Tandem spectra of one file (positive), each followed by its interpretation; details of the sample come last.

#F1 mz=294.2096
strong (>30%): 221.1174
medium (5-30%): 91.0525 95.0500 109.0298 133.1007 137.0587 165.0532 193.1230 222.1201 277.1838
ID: Likely formula C17H24O3 ([M+NH4]+, ion C17H28NO3+). Eluted at 8.0 min.
Peaks: 95.0500 C6H7O+ loss of C11H21NO2 | 133.1007 C10H13+ loss of C7H15NO3 | 137.0587 C8H9O2+ loss of C9H19NO | 193.1230 C12H17O2+ loss of C5H11NO | 221.1174 C13H17O3+ loss of C4H11N

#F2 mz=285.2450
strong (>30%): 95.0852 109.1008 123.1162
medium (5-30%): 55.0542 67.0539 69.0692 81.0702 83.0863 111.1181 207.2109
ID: Composition C17H33O3+; not identified further. Eluted at 9.6 min.
Peaks: 55.0542 C4H7+ | 67.0539 C5H7+ | 69.0692 C5H9+ | 81.0702 C6H9+ | 83.0863 C6H11+ | 95.0852 C7H11+ loss of C10H22O3 | 109.1008 C8H13+ loss of C9H20O3 | 123.1162 C9H15+ loss of C8H18O3 | 207.2109 C15H27+ loss of C2H6O3

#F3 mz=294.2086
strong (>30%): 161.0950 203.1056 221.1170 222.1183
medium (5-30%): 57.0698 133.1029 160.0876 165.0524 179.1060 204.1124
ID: Composition C17H28NO3+; not identified further. Eluted at 8.4 min.
Peaks: 57.0698 C4H9+ | 160.0876 C11H12O+• | 161.0950 C11H13O+ loss of C6H15NO2 | 179.1060 C11H15O2+ loss of C6H13NO | 221.1170 C13H17O3+ loss of C4H11N

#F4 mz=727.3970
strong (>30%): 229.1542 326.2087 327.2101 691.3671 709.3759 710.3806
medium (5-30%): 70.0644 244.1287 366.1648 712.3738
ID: Formula C40H48F2N8O3 ([M+H]+), rings plus double bonds: 20. No structure assigned. Eluted at 2.8 min.
Peaks: 70.0644 C4H8N+ | 244.1287 C11H14N7+ | 691.3671 C40H45F2N8O+ loss of 2 H2O | 709.3759 C40H47F2N8O2+ loss of H2O | 710.3806 C40H48F2N8O2+•

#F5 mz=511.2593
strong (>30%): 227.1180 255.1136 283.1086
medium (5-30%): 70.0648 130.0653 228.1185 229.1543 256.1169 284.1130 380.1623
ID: Likely formula C27H34N4O6 ([M+H]+, ion C27H35N4O6+). Eluted at 4.5 min.
Peaks: 70.0648 C4H8N+ | 130.0653 C9H8N+ | 227.1180 C14H15N2O+ | 229.1543 C11H21N2O3+ | 255.1136 C15H15N2O2+ | 283.1086 C16H15N2O3+

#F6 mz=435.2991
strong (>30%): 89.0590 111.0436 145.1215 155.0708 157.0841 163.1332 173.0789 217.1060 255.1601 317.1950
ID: C22H42O8, [M+H]+: Bis[2-(2-butoxyethoxy)ethyl] hexandioate or an isomer (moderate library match). CCCCOCCOCCOC(=O)CCCCC(=O)OCCOCCOCCCC. Eluted at 8.6 min.
Peaks: 89.0590 C4H9O2+ | 111.0436 C6H7O2+ | 145.1215 C8H17O2+ | 155.0708 C8H11O3+ | 163.1332 C8H19O3+ | 217.1060 C10H17O5+ | 317.1950 C16H29O6+ loss of C6H14O2

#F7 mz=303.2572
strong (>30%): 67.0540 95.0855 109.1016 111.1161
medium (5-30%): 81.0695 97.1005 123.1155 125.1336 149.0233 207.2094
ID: Best ion formula, uncertain: C17H35O4+. Eluted at 9.6 min.
Peaks: 67.0540 C5H7+ | 81.0695 C6H9+ | 95.0855 C7H11+ | 97.1005 C7H13+ | 109.1016 C8H13+ loss of C9H22O4 | 111.1161 C8H15+ loss of C9H20O4 | 207.2094 C15H27+ loss of C2H8O4

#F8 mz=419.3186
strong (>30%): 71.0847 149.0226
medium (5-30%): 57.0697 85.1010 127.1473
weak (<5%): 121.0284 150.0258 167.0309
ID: C26H43O4+ fits the precursor and fragments; [M+H]+ of C26H42O4. Structure not assigned. Eluted at 11.3 min.
Peaks: 57.0697 C4H9+ | 71.0847 C5H11+ | 85.1010 C6H13+ | 121.0284 C7H5O2+ | 127.1473 C9H19+ | 149.0226 C8H5O3+

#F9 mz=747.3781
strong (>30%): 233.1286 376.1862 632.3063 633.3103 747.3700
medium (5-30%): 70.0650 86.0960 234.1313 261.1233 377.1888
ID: Likely formula C39H50N6O9 ([M+H]+, ion C39H51N6O9+). Eluted at 4.3 min.
Chance of each structure for C39H50N6O9 [M+H]+: CC(C)CC(NC(=O)C(Cc1ccccc1)NC(=O)C1CCC(=O)N1)C(=O)N1CCCC1C(=O)NC(Cc1ccc(O)cc1)C(=O)N1CCCC1C(=O)O (in silico), p=0.16 | none of these, p=0.84
Peaks: 70.0650 C4H8N+ | 86.0960 C5H12N+ | 233.1286 C13H17N2O2+ | 261.1233 C14H17N2O3+ | 376.1862 C19H26N3O5+ | 632.3063 C34H42N5O7+ loss of C5H9NO2 | 747.3700 C39H51N6O9+ (precursor)

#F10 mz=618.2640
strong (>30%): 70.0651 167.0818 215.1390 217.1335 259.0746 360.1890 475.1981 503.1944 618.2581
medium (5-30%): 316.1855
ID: Likely formula C29H39N5O8S ([M+H]+, ion C29H40N5O8S+). Class: Polypeptides. Eluted at 2.7 min.
Chance of each structure for C29H39N5O8S [M+H]+: CS(=O)CCC(NC(=O)C1CCC(=O)N1)C(=O)N1CCCC1C(=O)NC(Cc1ccccc1)C(=O)N1CCCC1C(=O)O (in silico), p=0.12 | none of these, p=0.88
Peaks: 70.0651 C4H8N+ | 167.0818 C8H11N2O2+ | 215.1390 C10H19N2O3+ | 217.1335 C13H17N2O+ | 618.2581 C29H40N5O8S+ (precursor)

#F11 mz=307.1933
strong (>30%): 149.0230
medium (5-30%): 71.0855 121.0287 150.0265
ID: Likely formula C18H26O4 ([M+H]+, ion C18H27O4+). Class: Benzene and substituted derivatives. Eluted at 9.8 min.
Chance of each structure for C18H26O4 [M+H]+: Dipentyl phthalate, CCCCCOC(=O)c1ccccc1C(=O)OCCCCC, p=0.29 | none of these, p=0.71
Peaks: 71.0855 C5H11+ | 121.0287 C7H5O2+ loss of C11H22O2 | 149.0230 C8H5O3+ loss of C10H22O

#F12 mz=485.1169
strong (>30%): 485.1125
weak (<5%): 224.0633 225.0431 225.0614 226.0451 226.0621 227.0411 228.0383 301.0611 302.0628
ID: Composition C23H21F3N2NaO3S+; not identified further. Another ion of the same compound would help confirm this. Eluted at 9.9 min.
Peaks: 225.0614 C9H9F3N2Na+ | 485.1125 C23H21F3N2NaO3S+ (precursor)

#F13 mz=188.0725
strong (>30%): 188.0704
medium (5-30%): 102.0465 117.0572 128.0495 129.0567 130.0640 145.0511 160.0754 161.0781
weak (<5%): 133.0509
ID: Composition C11H10NO2+; not identified further. Eluted at 4.9 min.
Peaks: 102.0465 C8H6+• | 117.0572 C8H7N+• | 128.0495 C9H6N+ loss of C2H4O2 | 129.0567 C9H7N+• | 130.0640 C9H8N+ loss of C2H2O2 | 145.0511 C9H7NO+• | 160.0754 C10H10NO+ loss of CO | 188.0704 C11H10NO2+ (precursor)

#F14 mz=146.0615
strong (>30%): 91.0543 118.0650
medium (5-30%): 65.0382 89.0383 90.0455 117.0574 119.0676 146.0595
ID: Composition C9H8NO+; not identified further. Eluted at 3.1 min.
Peaks: 65.0382 C5H5+ loss of C4H3NO | 89.0383 C7H5+ loss of C2H3NO | 90.0455 C7H6+• | 91.0543 C7H7+ loss of C2HNO | 117.0574 C8H7N+• | 118.0650 C8H8N+ loss of CO | 146.0595 C9H8NO+ (precursor)

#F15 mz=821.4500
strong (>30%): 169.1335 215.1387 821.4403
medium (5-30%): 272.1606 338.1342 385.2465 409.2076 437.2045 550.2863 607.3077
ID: Likely formula C38H60N8O12 ([M+H]+, ion C38H61N8O12+). Eluted at 3.0 min.
Chance of each structure for C38H60N8O12 [M+H]+: CC(C)CC(NC(=O)C(NC(=O)C1CCCN1C(=O)C(CCC(=O)O)NC(=O)C1CCC(=O)N1)C(C)C)C(=O)NCC(=O)N1CCCC1C(=O)NC(C(=O)O)C(C)C (in silico), p=0.20 | none of these, p=0.80
Peaks: 169.1335 C9H17N2O+ | 215.1387 C10H19N2O3+ | 821.4403 C38H61N8O12+ (precursor)

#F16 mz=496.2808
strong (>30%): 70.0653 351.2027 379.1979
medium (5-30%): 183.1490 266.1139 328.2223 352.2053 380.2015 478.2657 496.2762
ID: Likely formula C23H37N5O7 ([M+H]+, ion C23H38N5O7+). Class: Polypeptides. Eluted at 2.2 min.
Chance of each structure for C23H37N5O7 [M+H]+: CCC(C)C(NC(=O)C1CCCN1C(=O)CNC(=O)C1CCC(=O)N1)C(=O)NC(C(=O)O)C(C)C (in silico), p=0.07 | CC(C)CC(NC(=O)C1CCCN1C(=O)CNC(=O)C1CCC(=O)N1)C(=O)NC(C(=O)O)C(C)C (in silico), p=0.04 | none of these, p=0.89
Peaks: 70.0653 C4H8N+ | 183.1490 C10H19N2O+ | 266.1139 C12H16N3O4+ | 328.2223 C16H30N3O4+ loss of C7H8N2O3 | 351.2027 C17H27N4O4+ loss of C6H11NO3 | 379.1979 C18H27N4O5+ loss of C5H11NO2 | 478.2657 C23H36N5O6+ loss of H2O | 496.2762 C23H38N5O7+ (precursor)

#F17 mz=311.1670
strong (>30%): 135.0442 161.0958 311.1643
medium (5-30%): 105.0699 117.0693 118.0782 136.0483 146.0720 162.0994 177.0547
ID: Tentative: Avobenzone (C20H22O3, [M+H]+), COc1ccc(C(=O)CC(=O)c2ccc(C(C)(C)C)cc2)cc1, or a close isomer. Class: Linear 1,3-diarylpropanoids. Eluted at 10.2 min.
Peaks: 105.0699 C8H9+ | 117.0693 C9H9+ loss of C11H14O3 | 118.0782 C9H10+• | 135.0442 C8H7O2+ loss of C12H16O | 146.0720 C10H10O+• | 161.0958 C11H13O+ loss of C9H10O2 | 177.0547 C10H9O3+ loss of C10H14 | 311.1643 C20H23O3+ (precursor)

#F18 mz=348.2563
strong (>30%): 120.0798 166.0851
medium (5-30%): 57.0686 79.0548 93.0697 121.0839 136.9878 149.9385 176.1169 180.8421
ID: Composition C21H34NO3+; not identified further. Class: Carboxylic acids and derivatives. Eluted at 9.4 min.
Peaks: 79.0548 C6H7+ | 93.0697 C7H9+ | 120.0798 C8H10N+ | 166.0851 C9H12NO2+ loss of C12H22O

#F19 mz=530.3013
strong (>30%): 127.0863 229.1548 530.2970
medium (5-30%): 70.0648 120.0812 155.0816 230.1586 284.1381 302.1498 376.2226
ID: Likely formula C27H39N5O6 ([M+H]+, ion C27H40N5O6+). Class: Polypeptides. Eluted at 3.1 min.
Chance of each structure for C27H39N5O6 [M+H]+: CCC(C)C(NC(=O)C1CCCN1C(=O)C(Cc1ccccc1)NC(=O)C1CCCN1C(=O)CN)C(=O)O, p=0.49 | CC(C)CC(NC(=O)C1CCCN1C(=O)C(Cc1ccccc1)NC(=O)C1CCCN1C(=O)CN)C(=O)O, p=0.21 | none of these, p=0.30
Peaks: 70.0648 C4H8N+ | 120.0812 C8H10N+ | 127.0863 C6H11N2O+ | 155.0816 C7H11N2O2+ | 229.1548 C11H21N2O3+ | 284.1381 C16H18N3O2+ | 302.1498 C16H20N3O3+ | 376.2226 C20H30N3O4+ loss of C7H10N2O2 | 530.2970 C27H40N5O6+ (precursor)

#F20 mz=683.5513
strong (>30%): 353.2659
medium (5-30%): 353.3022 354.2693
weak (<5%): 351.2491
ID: Composition C38H76NaO8+; not identified further. Eluted at 10.8 min.
Peaks: 351.2491 C19H36NaO4+

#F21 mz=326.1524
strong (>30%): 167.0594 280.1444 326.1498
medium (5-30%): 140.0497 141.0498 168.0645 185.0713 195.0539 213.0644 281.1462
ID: Likely formula C18H19N3O3 ([M+H]+, ion C18H20N3O3+). Eluted at 7.4 min.
Chance of each structure for C18H19N3O3 [M+H]+: CCC(C)C(NC(=O)c1cc2c(cn1)[nH]c1ccccc12)C(=O)O, p=0.12 | CCC(C)C(NC(=O)c1nccc2c1[nH]c1ccccc12)C(=O)O (in silico), p=0.09 | CC(C)CC(NC(=O)c1cc2c(cn1)[nH]c1ccccc12)C(=O)O, p=0.05 | none of these, p=0.74
Peaks: 140.0497 C10H6N+ loss of C8H14N2O3 | 167.0594 C11H7N2+ loss of C7H13NO3 | 185.0713 C11H9N2O+ loss of C7H11NO2 | 195.0539 C12H7N2O+ loss of C6H13NO2 | 213.0644 C12H9N2O2+ loss of C6H11NO | 280.1444 C17H18N3O+ loss of CH2O2 | 326.1498 C18H20N3O3+ (precursor)

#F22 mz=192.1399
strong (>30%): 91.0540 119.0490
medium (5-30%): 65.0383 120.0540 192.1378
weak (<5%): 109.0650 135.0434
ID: Composition C12H18NO+; not identified further. Class: Benzene and substituted derivatives. Eluted at 5.8 min.
Peaks: 65.0383 C5H5+ loss of C7H13NO | 91.0540 C7H7+ loss of C5H11NO | 109.0650 C7H9O+ loss of C5H9N | 119.0490 C8H7O+ loss of C4H11N | 192.1378 C12H18NO+ (precursor)

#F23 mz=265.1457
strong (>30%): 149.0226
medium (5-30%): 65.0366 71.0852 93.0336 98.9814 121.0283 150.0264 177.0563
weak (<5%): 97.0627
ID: Likely formula C15H20O4 ([M+H]+, ion C15H21O4+). Class: Benzene and substituted derivatives. Eluted at 8.4 min.
Chance of each structure for C15H20O4 [M+H]+: 2-heptoxycarbonylbenzoic acid, CCCCCCCOC(=O)c1ccccc1C(=O)O, p=0.30 | 1-O-ethyl 2-O-pentyl benzene-1,2-dicarboxylate, CCCCCOC(=O)c1ccccc1C(=O)OCC, p=0.09 | CCCCOC(=O)c1ccccc1C(=O)OCCC, p=0.04 | none of these, p=0.57
Peaks: 71.0852 C5H11+ loss of C10H10O4 | 93.0336 C6H5O+ loss of C9H16O3 | 121.0283 C7H5O2+ loss of C8H16O2 | 149.0226 C8H5O3+ loss of C7H16O

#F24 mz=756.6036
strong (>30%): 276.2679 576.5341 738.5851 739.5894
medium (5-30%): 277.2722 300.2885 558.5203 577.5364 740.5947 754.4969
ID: Likely formula C43H81NO9 ([M+H]+, ion C43H82NO9+). Class: Sphingolipids. Eluted at 10.0 min.
Peaks: 276.2679 C19H34N+ | 300.2885 C18H38NO2+ | 576.5341 C37H70NO3+ loss of C6H12O6 | 577.5364 C41H69O+ loss of C2H13NO8 | 738.5851 C43H80NO8+ loss of H2O

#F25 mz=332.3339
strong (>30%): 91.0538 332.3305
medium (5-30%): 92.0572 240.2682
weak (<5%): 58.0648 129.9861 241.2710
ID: [M]+ of C23H42N: Benzyl-dimethyl-tetradecylammonium, CCCCCCCCCCCCCC[N+](C)(C)Cc1ccccc1, or an isomer much like it. Eluted at 12.0 min.
Chance of each structure for C23H42N [M]+: Benzyl-dimethyl-tetradecylammonium, CCCCCCCCCCCCCC[N+](C)(C)Cc1ccccc1, p=0.97 | none of these, p=0.03
Peaks: 58.0648 C3H8N+ | 91.0538 C7H7+ | 240.2682 C16H34N+ loss of C7H8 | 332.3305 C23H42N+ (precursor)

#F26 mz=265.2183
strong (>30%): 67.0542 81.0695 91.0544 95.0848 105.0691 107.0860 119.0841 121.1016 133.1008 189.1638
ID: Composition C17H29O2+; not identified further. Eluted at 8.0 min.
Peaks: 67.0542 C5H7+ loss of C12H22O2 | 81.0695 C6H9+ loss of C11H20O2 | 91.0544 C7H7+ loss of C10H22O2 | 95.0848 C7H11+ loss of C10H18O2 | 105.0691 C8H9+ loss of C9H20O2 | 107.0860 C8H11+ loss of C9H18O2 | 121.1016 C9H13+ loss of C8H16O2 | 133.1008 C10H13+ loss of C7H16O2 | 189.1638 C14H21+ loss of C3H8O2

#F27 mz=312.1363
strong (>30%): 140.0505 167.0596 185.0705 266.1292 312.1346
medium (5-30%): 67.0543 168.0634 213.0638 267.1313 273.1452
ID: Likely formula C17H17N3O3 ([M+H]+, ion C17H18N3O3+). Eluted at 6.8 min.
Chance of each structure for C17H17N3O3 [M+H]+: CC(C)C(NC(=O)c1cc2c(cn1)[nH]c1ccccc12)C(=O)O, p=0.15 | none of these, p=0.85
Peaks: 67.0543 C5H7+ | 167.0596 C11H7N2+ loss of C6H11NO3 | 185.0705 C11H9N2O+ loss of C6H9NO2 | 266.1292 C16H16N3O+ loss of CH2O2 | 312.1346 C17H18N3O3+ (precursor)

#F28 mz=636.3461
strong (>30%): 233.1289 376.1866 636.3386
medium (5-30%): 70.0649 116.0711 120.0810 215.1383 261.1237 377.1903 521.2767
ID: Likely formula C34H45N5O7 ([M+H]+, ion C34H46N5O7+). Eluted at 3.0 min.
Chance of each structure for C34H45N5O7 [M+H]+: CC(C)CC(NC(=O)C(N)Cc1ccccc1)C(=O)N1CCCC1C(=O)NC(Cc1ccc(O)cc1)C(=O)N1CCCC1C(=O)O (in silico), p=0.06 | CCC(C)C(NC(=O)C(N)Cc1ccccc1)C(=O)N1CCCC1C(=O)NC(Cc1ccc(O)cc1)C(=O)N1CCCC1C(=O)O (in silico), p=0.05 | none of these, p=0.89
Peaks: 70.0649 C4H8N+ | 116.0711 C5H10NO2+ | 120.0810 C8H10N+ | 215.1383 C10H19N2O3+ | 233.1289 C13H17N2O2+ | 261.1237 C14H17N2O3+ | 376.1866 C19H26N3O5+ | 521.2767 C29H37N4O5+ loss of C5H9NO2 | 636.3386 C34H46N5O7+ (precursor)

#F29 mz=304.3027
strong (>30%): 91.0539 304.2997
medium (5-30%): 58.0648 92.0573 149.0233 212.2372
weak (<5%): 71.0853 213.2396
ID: [M]+ of C21H38N: Benzododecinium, CCCCCCCCCCCC[N+](C)(C)Cc1ccccc1, or an isomer much like it. Eluted at 9.9 min.
Chance of each structure for C21H38N [M]+: Benzododecinium, CCCCCCCCCCCC[N+](C)(C)Cc1ccccc1, p=0.94 | none of these, p=0.06
Peaks: 58.0648 C3H8N+ | 71.0853 C5H11+ | 91.0539 C7H7+ | 212.2372 C14H30N+ loss of C7H8 | 304.2997 C21H38N+ (precursor)

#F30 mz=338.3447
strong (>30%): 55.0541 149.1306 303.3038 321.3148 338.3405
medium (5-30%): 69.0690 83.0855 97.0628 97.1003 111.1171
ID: Likely formula C22H43NO ([M+H]+, ion C22H44NO+). Class: Fatty Acyls. Eluted at 10.6 min.
Peaks: 55.0541 C4H7+ | 69.0690 C5H9+ | 83.0855 C6H11+ | 97.1003 C7H13+ | 111.1171 C8H15+ | 303.3038 C22H39+ loss of H2O + NH3 | 321.3148 C22H41O+ loss of NH3 | 338.3405 C22H44NO+ (precursor)

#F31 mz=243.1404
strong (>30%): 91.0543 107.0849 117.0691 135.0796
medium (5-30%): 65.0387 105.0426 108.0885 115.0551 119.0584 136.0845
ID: Composition C16H19O2+; not identified further. Eluted at 9.1 min.
Peaks: 65.0387 C5H5+ loss of C11H14O2 | 91.0543 C7H7+ loss of C9H12O2 | 107.0849 C8H11+ loss of C8H8O2 | 115.0551 C9H7+ loss of C7H12O2 | 117.0691 C9H9+ loss of C7H10O2 | 135.0796 C9H11O+ loss of C7H8O

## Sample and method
Acquired on: Xevo G2 Q-Tof
Run type: medium control
Project: Stachybotrys at
Repository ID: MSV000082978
